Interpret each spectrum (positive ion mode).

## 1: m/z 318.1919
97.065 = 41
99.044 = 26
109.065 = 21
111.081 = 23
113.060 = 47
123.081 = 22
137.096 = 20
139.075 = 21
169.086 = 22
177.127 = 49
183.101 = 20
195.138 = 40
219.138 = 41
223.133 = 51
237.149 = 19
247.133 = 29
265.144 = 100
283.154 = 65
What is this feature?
Composition C15H28NO6+; not identified further. (p = 0.98). RT = 4.5 min.
Annotated peaks: 283.154: C15H23O5+ loss of H2O + NH3 | 265.144: C15H21O4+ loss of 2 H2O + NH3 | 247.133: C15H19O3+ loss of H9NO3 | 237.149: C14H21O3+ loss of CH7NO3 | 223.133: C13H19O3+ loss of C2H9NO3 | 219.138: C14H19O2+ loss of CH9NO4 | 195.138: C12H19O2+ | 183.101: C10H15O3+ | 177.127: C12H17O+ | 169.086: C9H13O3+ | 139.075: C8H11O2+ | 137.096: C9H13O+ | 123.081: C8H11O+ | 113.060: C6H9O2+ | 111.081: C7H11O+ | 109.065: C7H9O+ | 99.044: C5H7O2+ | 97.065: C6H9O+

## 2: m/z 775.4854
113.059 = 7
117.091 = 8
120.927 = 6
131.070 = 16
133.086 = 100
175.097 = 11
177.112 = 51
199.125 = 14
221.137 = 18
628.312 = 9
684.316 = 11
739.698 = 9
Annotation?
Not annotated. RT = 4.5 min

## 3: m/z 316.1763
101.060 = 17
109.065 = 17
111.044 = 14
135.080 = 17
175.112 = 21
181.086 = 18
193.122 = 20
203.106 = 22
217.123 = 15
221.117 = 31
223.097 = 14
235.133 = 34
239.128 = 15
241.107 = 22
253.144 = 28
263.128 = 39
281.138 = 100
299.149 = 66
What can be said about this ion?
Composition C15H26NO6+; not identified further. (p = 1.00). RT = 4.5 min.
Annotated peaks: 299.149: C15H23O6+ loss of NH3 | 281.138: C15H21O5+ loss of H2O + NH3 | 263.128: C15H19O4+ loss of 2 H2O + NH3 | 253.144: C14H21O4+ loss of CH5NO2 | 241.107: C12H17O5+ loss of C3H9NO | 239.128: C13H19O4+ loss of C2H7NO2 | 235.133: C14H19O3+ loss of CH7NO3 | 223.097: C12H15O4+ loss of C3H11NO2 | 221.117: C13H17O3+ loss of C2H9NO3 | 217.123: C14H17O2+ loss of CH9NO4 | 203.106: C13H15O2+ | 193.122: C12H17O2+ | 181.086: C10H13O3+ | 175.112: C12H15O+ | 135.080: C9H11O+ | 111.044: C6H7O2+ | 109.065: C7H9O+ | 101.060: C5H9O2+

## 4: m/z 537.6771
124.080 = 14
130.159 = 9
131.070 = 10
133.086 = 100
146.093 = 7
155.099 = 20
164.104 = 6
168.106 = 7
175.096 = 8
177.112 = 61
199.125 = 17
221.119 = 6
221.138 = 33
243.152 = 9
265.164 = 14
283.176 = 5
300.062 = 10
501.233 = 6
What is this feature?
No confident match or formula. RT = 4.5 min

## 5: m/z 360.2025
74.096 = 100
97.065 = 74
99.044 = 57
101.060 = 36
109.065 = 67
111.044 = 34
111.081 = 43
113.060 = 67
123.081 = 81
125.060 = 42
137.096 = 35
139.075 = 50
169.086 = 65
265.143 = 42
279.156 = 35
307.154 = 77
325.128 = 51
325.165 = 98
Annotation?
Composition C17H30NO7+; not identified further. (p = 0.97). RT = 4.5 min.
Annotated peaks: 325.165: C17H25O6+ loss of H2O + NH3 | 307.154: C17H23O5+ loss of 2 H2O + NH3 | 265.143: C15H21O4+ loss of C2H9NO3 | 169.086: C9H13O3+ | 139.075: C8H11O2+ | 137.096: C9H13O+ | 125.060: C7H9O2+ | 123.081: C8H11O+ | 113.060: C6H9O2+ | 111.081: C7H11O+ | 111.044: C6H7O2+ | 109.065: C7H9O+ | 101.060: C5H9O2+ | 99.044: C5H7O2+ | 97.065: C6H9O+

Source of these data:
Study organism: Cyanobacteria
Mass spectrometer: Q Exactive
Study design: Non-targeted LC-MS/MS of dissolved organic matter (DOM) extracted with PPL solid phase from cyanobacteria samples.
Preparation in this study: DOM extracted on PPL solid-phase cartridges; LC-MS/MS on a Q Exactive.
Extract: PPL solid phase extraction
Material: dissolved organic matter PPL extract
Study: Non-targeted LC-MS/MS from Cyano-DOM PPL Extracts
